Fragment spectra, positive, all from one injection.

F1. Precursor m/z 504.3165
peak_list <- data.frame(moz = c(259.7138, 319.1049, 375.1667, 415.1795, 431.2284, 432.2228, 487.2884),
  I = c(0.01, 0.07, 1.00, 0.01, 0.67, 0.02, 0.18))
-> Formula only (level 4): C25H42O9, [M+NH4]+. Elutes at 836 s.
Fragment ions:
375.1667 C17H27O9+
431.2284 C21H35O9+ loss of C4H11N
487.2884 C25H43O9+ loss of NH3

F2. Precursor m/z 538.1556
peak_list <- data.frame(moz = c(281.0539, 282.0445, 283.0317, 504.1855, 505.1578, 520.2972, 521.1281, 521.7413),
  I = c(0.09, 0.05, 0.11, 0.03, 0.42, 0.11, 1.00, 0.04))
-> Best ion formula, uncertain: C24H28NO13+. Confidence 0.54. Elutes at 3340 s.
Fragment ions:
282.0445 C8H12NO10+
283.0317 C11H9NO8+•
521.1281 C24H25O13+ loss of NH3

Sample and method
Source: Homo sapiens
Mass spectrometer: LTQ Orbitrap Velos
Strain: Calu-3
Material: cultured lung cells, lipid extract
Extract: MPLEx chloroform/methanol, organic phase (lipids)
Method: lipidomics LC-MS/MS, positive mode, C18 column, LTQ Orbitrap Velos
Time: 48 h
Treatment: pandemic H1N1 influenza virus (Cal04)
Project: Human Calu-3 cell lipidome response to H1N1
